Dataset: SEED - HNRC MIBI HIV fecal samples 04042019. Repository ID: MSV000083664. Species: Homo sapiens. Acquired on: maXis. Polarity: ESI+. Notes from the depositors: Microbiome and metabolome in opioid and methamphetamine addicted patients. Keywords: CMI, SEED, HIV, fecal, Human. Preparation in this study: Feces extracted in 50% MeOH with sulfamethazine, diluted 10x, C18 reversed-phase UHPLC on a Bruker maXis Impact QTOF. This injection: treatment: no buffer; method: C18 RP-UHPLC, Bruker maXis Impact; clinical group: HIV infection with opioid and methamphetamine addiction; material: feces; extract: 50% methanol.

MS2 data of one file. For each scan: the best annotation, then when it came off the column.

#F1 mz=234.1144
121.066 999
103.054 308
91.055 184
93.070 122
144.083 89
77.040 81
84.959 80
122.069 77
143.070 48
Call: The ion is C13H16NO3+. (p = 1.00). RT 2.4 min.
Fragment ions: m/z 144.083 C10H10N+ (loss of C3H6O3); m/z 121.066 C8H9O+ (loss of C5H7NO2); m/z 103.054 C8H7+ (loss of C5H9NO3); m/z 93.070 C7H9+ (loss of C6H7NO3); m/z 91.055 C7H7+ (loss of C6H9NO3); m/z 77.040 C6H5+ (loss of C7H11NO3)

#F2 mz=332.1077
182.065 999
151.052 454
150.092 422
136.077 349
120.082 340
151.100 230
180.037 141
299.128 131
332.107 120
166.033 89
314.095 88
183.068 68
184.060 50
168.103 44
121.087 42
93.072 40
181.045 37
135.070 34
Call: Likely formula C16H17N3O3S ([M+H]+, ion C16H18N3O3S+). Likely class: Benzimidazoles. (p = 0.98). RT 2.8 min.
Fragment ions: m/z 332.107 precursor; m/z 182.065 C9H12NOS+ (loss of C7H6N2O2); m/z 168.103 C9H14NO2+ (loss of C7H4N2OS); m/z 166.033 C8H8NOS+ (loss of C8H10N2O2); m/z 151.052 C7H7N2O2+ (loss of C9H11NOS); m/z 150.092 C9H12NO+ (loss of C7H6N2O2S); m/z 136.077 C8H10NO+ (loss of C8H8N2O2S); m/z 120.082 C8H10N+

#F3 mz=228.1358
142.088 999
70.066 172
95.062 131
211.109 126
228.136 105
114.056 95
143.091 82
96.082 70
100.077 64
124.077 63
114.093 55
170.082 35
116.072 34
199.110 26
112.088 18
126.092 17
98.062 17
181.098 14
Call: Ion formula probably C10H18N3O3+. (p = 0.56). RT 0.2 min.
Fragment ions: m/z 228.136 precursor; m/z 211.109 C10H15N2O3+ (loss of NH3); m/z 142.088 C7H12NO2+ (loss of C3H6N2O); m/z 124.077 C7H10NO+ (loss of C3H8N2O2); m/z 114.093 C6H12NO+ (loss of C4H6N2O2); m/z 114.056 C5H8NO2+ (loss of C5H10N2O); m/z 100.077 C5H10NO+ (loss of C5H8N2O2); m/z 96.082 C6H10N+ (loss of C4H8N2O3); m/z 95.062 C5H7N2+ (loss of C5H11NO3); m/z 70.066 C4H8N+ (loss of C6H10N2O3)

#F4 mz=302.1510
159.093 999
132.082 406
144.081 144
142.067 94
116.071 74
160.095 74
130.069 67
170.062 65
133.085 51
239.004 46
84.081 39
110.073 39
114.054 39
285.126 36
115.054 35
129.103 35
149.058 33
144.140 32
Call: Level 3: C16H19N3O3 | [M+H]+ | trp-pro or isomer | N1(C(=O)C(N)Cc2c[nH]c3ccccc23)CCCC1C(=O)O. Belongs to Carboxylic acids and derivatives. RT 2.7 min.
Fragment ions: m/z 285.126 C16H17N2O3+ (loss of NH3); m/z 170.062 C11H8NO+ (loss of C5H12N2O2); m/z 159.093 C10H11N2+ (loss of C6H9NO3); m/z 144.081 C10H10N+ (loss of C6H10N2O3); m/z 132.082 C9H10N+ (loss of C7H10N2O3)

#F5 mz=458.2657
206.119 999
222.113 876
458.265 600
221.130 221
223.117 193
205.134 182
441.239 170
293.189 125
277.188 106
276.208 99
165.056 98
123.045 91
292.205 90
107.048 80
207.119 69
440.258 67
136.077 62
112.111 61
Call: Likely formula C25H35N3O5 ([M+H]+, ion C25H36N3O5+). Likely class: Phenols. (p = 0.94). RT 2.9 min.
Fragment ions: m/z 458.265 precursor; m/z 441.239 C25H33N2O5+ (loss of NH3); m/z 440.258 C25H34N3O4+ (loss of H2O); m/z 293.189 C16H25N2O3+ (loss of C9H11NO2); m/z 292.205 C16H26N3O2+ (loss of C9H10O3); m/z 276.208 C16H26N3O+ (loss of C9H10O4); m/z 222.113 C12H16NO3+; m/z 221.130 C12H17N2O2+; m/z 207.119 C16H15+; m/z 206.119 C12H16NO2+; m/z 205.134 C12H17N2O+; m/z 165.056 C9H9O3+; m/z 136.077 C8H10NO+; m/z 123.045 C7H7O2+

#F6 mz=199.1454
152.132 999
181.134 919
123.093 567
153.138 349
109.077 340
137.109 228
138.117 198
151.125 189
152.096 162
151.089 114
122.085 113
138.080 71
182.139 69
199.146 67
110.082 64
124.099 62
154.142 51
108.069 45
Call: The ion is C10H19N2O2+. Likely class: Azoles. (p = 0.96). RT 0.4 min.
Fragment ions: m/z 199.146 precursor; m/z 181.134 C10H17N2O+ (loss of H2O); m/z 151.125 C9H15N2+ (loss of CH4O2); m/z 151.089 C8H11N2O+ (loss of C2H8O); m/z 137.109 C8H13N2+ (loss of C2H6O2); m/z 123.093 C7H11N2+ (loss of C3H8O2); m/z 109.077 C6H9N2+ (loss of C4H10O2)

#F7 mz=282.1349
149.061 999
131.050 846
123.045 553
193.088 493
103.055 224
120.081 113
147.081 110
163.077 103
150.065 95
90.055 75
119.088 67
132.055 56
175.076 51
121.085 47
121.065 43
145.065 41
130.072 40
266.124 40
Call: Likely formula C14H19NO5 ([M+H]+, ion C14H20NO5+). (p = 0.91). RT 2.9 min.
Ranked candidates for C14H19NO5 [M+H]+: CC(NC(=O)CCCCc1ccc(O)c(O)c1)C(=O)O (in silico) (0.21); none of these (0.79)
Fragment ions: m/z 193.088 C11H13O3+ (loss of C3H7NO2); m/z 175.076 C11H11O2+ (loss of C3H9NO3); m/z 163.077 C10H11O2+ (loss of C4H9NO3); m/z 149.061 C9H9O2+ (loss of C5H11NO3); m/z 147.081 C10H11O+ (loss of C4H9NO4); m/z 145.065 C10H9O+ (loss of C4H11NO4); m/z 131.050 C9H7O+ (loss of C5H13NO4); m/z 123.045 C7H7O2+ (loss of C7H13NO3); m/z 121.065 C8H9O+ (loss of C6H11NO4); m/z 120.081 C8H10N+ (loss of C6H10O5); m/z 119.088 C9H11+ (loss of C5H9NO5); m/z 103.055 C8H7+ (loss of C6H13NO5); m/z 90.055 C3H8NO2+ (loss of C11H12O3)

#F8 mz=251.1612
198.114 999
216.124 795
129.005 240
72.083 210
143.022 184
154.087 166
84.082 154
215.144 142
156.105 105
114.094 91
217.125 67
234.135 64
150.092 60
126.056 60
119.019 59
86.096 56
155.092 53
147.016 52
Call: Likely formula C10H22N2O5 ([M+H]+, ion C10H23N2O5+). (p = 0.94). RT 0.2 min.
Ranked candidates for C10H22N2O5 [M+H]+: NCCCCNCC(=O)C(O)C(O)C(O)CO (in silico) (0.10); NCCCCNCC1(O)OCC(O)C(O)C1O (in silico) (0.06); NCCCCNC(C=O)C(O)C(O)C(O)CO (in silico) (0.04); none of these (0.80)
Fragment ions: m/z 234.135 C10H20NO5+ (loss of NH3); m/z 216.124 C10H18NO4+ (loss of H2O + NH3); m/z 198.114 C10H16NO3+ (loss of 2 H2O + NH3); m/z 154.087 C8H12NO2+ (loss of C2H11NO3); m/z 150.092 C9H12NO+ (loss of CH11NO4); m/z 126.056 C6H8NO2+ (loss of C4H15NO3); m/z 114.094 C6H12NO+ (loss of C4H11NO4); m/z 86.096 C5H12N+ (loss of C5H11NO5); m/z 84.082 C5H10N+ (loss of C5H13NO5); m/z 72.083 C4H10N+ (loss of C6H13NO5)

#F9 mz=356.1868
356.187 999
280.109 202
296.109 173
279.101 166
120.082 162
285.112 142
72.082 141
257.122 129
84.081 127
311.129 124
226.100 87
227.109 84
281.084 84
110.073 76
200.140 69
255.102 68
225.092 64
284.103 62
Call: The ion is C21H26NO4+. (p = 0.97). RT 2.9 min.
Fragment ions: m/z 356.187 precursor; m/z 311.129 C19H19O4+ (loss of C2H7N); m/z 285.112 C17H17O4+ (loss of C4H9N); m/z 255.102 C16H15O3+ (loss of C5H11NO); m/z 227.109 C15H15O2+ (loss of C6H11NO2); m/z 225.092 C15H13O2+ (loss of C6H13NO2); m/z 120.082 C8H10N+; m/z 84.081 C5H10N+; m/z 72.082 C4H10N+

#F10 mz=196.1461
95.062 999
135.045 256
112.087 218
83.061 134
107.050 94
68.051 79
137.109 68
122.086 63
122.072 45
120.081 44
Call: Likely formula C10H17N3O ([M+H]+, ion C10H18N3O+). Likely class: Fatty Acyls. (p = 0.96). RT 0.7 min.
Fragment ions: m/z 137.109 C8H13N2+ (loss of C2H5NO); m/z 122.072 C6H8N3+ (loss of C4H10O); m/z 120.081 C8H10N+ (loss of C2H8N2O); m/z 112.087 C5H10N3+ (loss of C5H8O); m/z 107.050 C7H7O+ (loss of C3H11N3); m/z 95.062 C5H7N2+ (loss of C5H11NO); m/z 83.061 C4H7N2+ (loss of C6H11NO); m/z 68.051 C4H6N+ (loss of C6H12N2O)

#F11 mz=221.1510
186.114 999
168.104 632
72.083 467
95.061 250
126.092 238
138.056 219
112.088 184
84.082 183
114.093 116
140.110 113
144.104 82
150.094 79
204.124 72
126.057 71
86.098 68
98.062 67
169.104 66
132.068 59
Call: Likely formula C9H20N2O4 ([M+H]+, ion C9H21N2O4+). (p = 0.90). RT 0.2 min.
Ranked candidates for C9H20N2O4 [M+H]+: NCCCCNCC(=O)C(O)C(O)CO (in silico) (0.18); none of these (0.82)
Fragment ions: m/z 204.124 C9H18NO4+ (loss of NH3); m/z 186.114 C9H16NO3+ (loss of H2O + NH3); m/z 168.104 C9H14NO2+ (loss of 2 H2O + NH3); m/z 150.094 C9H12NO+ (loss of H9NO3); m/z 144.104 C7H14NO2+ (loss of C2H7NO2); m/z 132.068 C5H10NO3+ (loss of C4H11NO); m/z 126.092 C7H12NO+ (loss of C2H9NO3); m/z 126.057 C6H8NO2+ (loss of C3H13NO2); m/z 114.093 C6H12NO+ (loss of C3H9NO3); m/z 98.062 C5H8NO+ (loss of C4H13NO3); m/z 95.061 C5H7N2+ (loss of C4H14O4); m/z 86.098 C5H12N+ (loss of C4H9NO4); m/z 84.082 C5H10N+ (loss of C4H11NO4); m/z 72.083 C4H10N+ (loss of C5H11NO4)

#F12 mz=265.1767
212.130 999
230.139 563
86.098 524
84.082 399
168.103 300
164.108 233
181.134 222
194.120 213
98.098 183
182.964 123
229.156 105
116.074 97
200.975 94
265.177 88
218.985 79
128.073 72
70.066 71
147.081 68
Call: Likely formula C11H24N2O5 ([M+H]+, ion C11H25N2O5+). (p = 0.97). RT 0.2 min.
Ranked candidates for C11H24N2O5 [M+H]+: NCCCCCNCC(=O)C(O)C(O)C(O)CO (in silico) (0.08); NCCCCCNC(C=O)C(O)C(O)C(O)CO (in silico) (0.05); none of these (0.87)
Fragment ions: m/z 265.177 precursor; m/z 230.139 C11H20NO4+ (loss of H2O + NH3); m/z 229.156 C11H21N2O3+ (loss of 2 H2O); m/z 212.130 C11H18NO3+ (loss of 2 H2O + NH3); m/z 194.120 C11H16NO2+ (loss of H9NO3); m/z 181.134 C10H17N2O+ (loss of CH8O4); m/z 168.103 C9H14NO2+ (loss of C2H11NO3); m/z 164.108 C10H14NO+ (loss of CH11NO4); m/z 147.081 C10H11O+ (loss of CH14N2O4); m/z 128.073 C6H10NO2+ (loss of C5H15NO3); m/z 98.098 C6H12N+ (loss of C5H13NO5); m/z 86.098 C5H12N+ (loss of C6H13NO5); m/z 84.082 C5H10N+ (loss of C6H15NO5); m/z 70.066 C4H8N+ (loss of C7H17NO5)

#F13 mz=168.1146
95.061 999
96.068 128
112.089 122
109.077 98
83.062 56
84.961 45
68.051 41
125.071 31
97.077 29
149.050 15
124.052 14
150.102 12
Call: Likely formula C8H13N3O ([M+H]+, ion C8H14N3O+). (p = 0.98). RT 0.3 min.
Fragment ions: m/z 112.089 C5H10N3+ (loss of C3H4O); m/z 109.077 C6H9N2+ (loss of C2H5NO); m/z 95.061 C5H7N2+ (loss of C3H7NO); m/z 83.062 C4H7N2+ (loss of C4H7NO); m/z 68.051 C4H6N+ (loss of C4H8N2O)

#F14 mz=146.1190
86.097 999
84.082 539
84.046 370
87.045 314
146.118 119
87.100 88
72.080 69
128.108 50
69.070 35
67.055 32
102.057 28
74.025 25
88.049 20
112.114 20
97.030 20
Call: The ion is C7H16NO2+. (p = 0.99). RT 0.3 min.
Fragment ions: m/z 146.118 precursor; m/z 128.108 C7H14NO+ (loss of H2O); m/z 87.045 C4H7O2+ (loss of C3H9N); m/z 86.097 C5H12N+ (loss of C2H4O2); m/z 84.082 C5H10N+ (loss of C2H6O2); m/z 84.046 C4H6NO+ (loss of C3H10O); m/z 72.080 C4H10N+ (loss of C3H6O2)

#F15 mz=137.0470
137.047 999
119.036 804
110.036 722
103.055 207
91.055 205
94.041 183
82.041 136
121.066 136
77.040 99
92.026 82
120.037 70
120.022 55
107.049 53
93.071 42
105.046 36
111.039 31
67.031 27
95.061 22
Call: C5H4N4O, [M+H]+: Hypoxanthine or an isomer (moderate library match). O=c1[nH]cnc2nc[nH]c12. (Imidazopyrimidines). RT 0.3 min.
Fragment ions: m/z 137.047 precursor; m/z 119.036 C5H3N4+ (loss of H2O); m/z 110.036 C4H4N3O+ (loss of HCN); m/z 94.041 C4H4N3+ (loss of HNCO); m/z 92.026 C4H2N3+ (loss of CH3NO); m/z 82.041 C3H4N3+ (loss of C2HNO); m/z 67.031 C3H3N2+ (loss of C2H2N2O)

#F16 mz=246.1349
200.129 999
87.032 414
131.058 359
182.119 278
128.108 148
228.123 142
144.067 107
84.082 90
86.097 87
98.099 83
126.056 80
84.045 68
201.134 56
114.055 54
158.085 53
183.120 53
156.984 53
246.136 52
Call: The ion is C11H20NO5+. Likely class: Carboxylic acids and derivatives. (p = 0.99). RT 0.4 min.
Ranked candidates for C11H19NO5 [M+H]+: CC(C)CC(C(=O)O)N1CC(O)CC1C(=O)O (0.12); none of these (0.88)
Fragment ions: m/z 246.136 precursor; m/z 228.123 C11H18NO4+ (loss of H2O); m/z 200.129 C10H18NO3+ (loss of CH2O2); m/z 182.119 C10H16NO2+ (loss of CH2O2 + H2O); m/z 144.067 C6H10NO3+ (loss of C5H10O2); m/z 128.108 C7H14NO+ (loss of C4H6O4); m/z 126.056 C6H8NO2+ (loss of C5H12O3); m/z 114.055 C5H8NO2+ (loss of C6H12O3); m/z 98.099 C6H12N+ (loss of C5H8O5); m/z 86.097 C5H12N+ (loss of C6H8O5); m/z 84.082 C5H10N+ (loss of C6H10O5); m/z 84.045 C4H6NO+ (loss of C7H14O4)

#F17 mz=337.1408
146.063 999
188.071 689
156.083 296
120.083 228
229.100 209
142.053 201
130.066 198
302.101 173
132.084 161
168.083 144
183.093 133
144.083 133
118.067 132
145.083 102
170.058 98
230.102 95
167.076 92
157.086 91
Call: Likely formula C16H20N2O6 ([M+H]+, ion C16H21N2O6+). (p = 0.95). RT 0.9 min.
Ranked candidates for C16H20N2O6 [M+H]+: NC(Cc1cn(C2OCC(O)C(O)C2O)c2ccccc12)C(=O)O (0.11); NC(Cc1cn(C2OC(CO)C(O)C2O)c2ccccc12)C(=O)O (in silico) (0.09); O=C(O)C1Cc2c([nH]c3ccccc23)C(C(O)C(O)C(O)CO)N1 (0.08); NC(Cc1c(C2OCC(O)C(O)C2O)[nH]c2ccccc12)C(=O)O (0.07); none of these (0.65)
Fragment ions: m/z 229.100 C13H13N2O2+ (loss of C3H8O4); m/z 188.071 C11H10NO2+ (loss of C5H11NO4); m/z 183.093 C12H11N2+ (loss of C4H10O6); m/z 168.083 C12H10N+ (loss of C4H11NO6); m/z 156.083 C11H10N+ (loss of C5H11NO6); m/z 146.063 C9H8NO+ (loss of C7H13NO5); m/z 144.083 C10H10N+ (loss of C6H11NO6); m/z 130.066 C9H8N+; m/z 120.083 C8H10N+; m/z 118.067 C8H8N+

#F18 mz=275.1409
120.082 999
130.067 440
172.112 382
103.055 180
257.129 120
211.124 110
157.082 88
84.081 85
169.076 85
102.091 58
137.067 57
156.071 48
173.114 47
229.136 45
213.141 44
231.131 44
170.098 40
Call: C15H19N2O3+ fits the precursor and fragments; [M+H]+ of C15H18N2O3. Structure not assigned. RT 2.9 min.
Fragment ions: m/z 257.129 C15H17N2O2+ (loss of H2O); m/z 229.136 C14H17N2O+ (loss of CH2O2); m/z 213.141 C14H17N2+ (loss of CH2O3); m/z 211.124 C14H15N2+ (loss of CH2O2 + H2O); m/z 172.112 C12H14N+ (loss of C3H5NO3); m/z 170.098 C12H12N+ (loss of C3H7NO3); m/z 169.076 C11H9N2+ (loss of C4H10O3); m/z 130.067 C9H8N+ (loss of C6H11NO3); m/z 120.082 C8H10N+ (loss of C7H9NO3); m/z 103.055 C8H7+ (loss of C7H12N2O3); m/z 102.091 C5H12NO+ (loss of C10H7NO2); m/z 84.081 C5H10N+ (loss of C10H9NO3)
